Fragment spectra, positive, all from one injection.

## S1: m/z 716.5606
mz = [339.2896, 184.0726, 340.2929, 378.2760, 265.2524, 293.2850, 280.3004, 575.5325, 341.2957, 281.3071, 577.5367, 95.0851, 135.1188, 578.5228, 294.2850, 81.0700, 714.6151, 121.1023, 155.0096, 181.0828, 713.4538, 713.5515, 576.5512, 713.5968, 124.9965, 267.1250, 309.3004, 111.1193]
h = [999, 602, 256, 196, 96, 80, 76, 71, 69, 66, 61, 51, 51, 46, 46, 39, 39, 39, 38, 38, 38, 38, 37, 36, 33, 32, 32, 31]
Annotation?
Lipid: PC O-32:2 (C40H78NO7P, [M+H]+). Sum composition; the individual chains are not resolved. RT = 10.6 min

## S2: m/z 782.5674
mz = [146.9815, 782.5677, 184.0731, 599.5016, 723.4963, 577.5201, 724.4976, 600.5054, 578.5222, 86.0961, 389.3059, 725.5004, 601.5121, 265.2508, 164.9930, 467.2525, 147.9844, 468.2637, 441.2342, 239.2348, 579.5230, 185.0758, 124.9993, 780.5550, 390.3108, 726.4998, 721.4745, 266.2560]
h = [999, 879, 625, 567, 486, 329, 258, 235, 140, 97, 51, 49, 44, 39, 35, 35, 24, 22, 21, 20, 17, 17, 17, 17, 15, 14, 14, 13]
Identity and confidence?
Likely formula C42H82NO8P ([M+Na]+, ion C42H82NNaO8P+). Class: Glycerophospholipids. RT = 10.8 min

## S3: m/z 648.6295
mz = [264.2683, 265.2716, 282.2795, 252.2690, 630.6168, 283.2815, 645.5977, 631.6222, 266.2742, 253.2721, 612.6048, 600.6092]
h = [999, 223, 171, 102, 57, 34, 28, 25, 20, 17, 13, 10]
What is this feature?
Cer 18:1;O2/24:1, C42H81NO3, [M+H]+; ceramide by its class-specific fragments. Double-bond positions are not determined. RT = 10.9 min

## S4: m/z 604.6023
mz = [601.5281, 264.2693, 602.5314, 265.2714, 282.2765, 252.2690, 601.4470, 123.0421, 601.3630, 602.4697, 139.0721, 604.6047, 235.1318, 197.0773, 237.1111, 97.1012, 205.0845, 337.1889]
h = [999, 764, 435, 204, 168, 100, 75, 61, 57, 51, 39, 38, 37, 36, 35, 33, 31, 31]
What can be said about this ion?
Fragments are those of a ceramide. Mass fits Cer 18:1;O2/22:0, C40H79NO3, as [M+H-H2O]+. Double-bond positions are not determined. RT = 11.0 min

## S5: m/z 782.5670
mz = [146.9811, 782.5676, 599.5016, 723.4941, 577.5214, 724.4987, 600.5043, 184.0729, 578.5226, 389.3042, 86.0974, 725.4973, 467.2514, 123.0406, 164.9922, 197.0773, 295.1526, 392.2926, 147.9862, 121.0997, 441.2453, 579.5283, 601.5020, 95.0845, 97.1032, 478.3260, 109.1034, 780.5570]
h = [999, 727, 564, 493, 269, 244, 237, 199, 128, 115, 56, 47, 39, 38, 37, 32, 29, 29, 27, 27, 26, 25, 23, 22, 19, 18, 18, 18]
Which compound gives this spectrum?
Likely formula C42H82NO8P ([M+Na]+, ion C42H82NNaO8P+). Class: Glycerophospholipids. RT = 11.4 min

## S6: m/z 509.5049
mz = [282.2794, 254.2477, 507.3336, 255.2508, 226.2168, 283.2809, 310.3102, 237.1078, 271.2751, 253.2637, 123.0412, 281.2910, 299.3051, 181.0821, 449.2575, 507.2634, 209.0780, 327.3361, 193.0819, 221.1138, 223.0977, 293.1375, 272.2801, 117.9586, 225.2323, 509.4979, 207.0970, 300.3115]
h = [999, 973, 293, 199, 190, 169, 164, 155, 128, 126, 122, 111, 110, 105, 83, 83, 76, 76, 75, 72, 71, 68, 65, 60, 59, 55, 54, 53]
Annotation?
Likely formula C32H64N2O2 ([M+H]+, ion C32H65N2O2+). Class: Fatty Acyls. RT = 11.4 min.
Ranked candidates for C32H64N2O2 [M+H]+: 50% N-[2-(tetradecanoylamino)ethyl]hexadecanamide, CCCCCCCCCCCCCCCC(=O)NCCNC(=O)CCCCCCCCCCCCC | 50% other

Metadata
Acquired on: maXis
Run details: blank or medium control
Sample metadata: method: C18 RP-UPLC, Bruker maXis Impact QTOF; material: food; extract: ethanol
Study: ONR - Human Diet - QTOF
Keywords: food
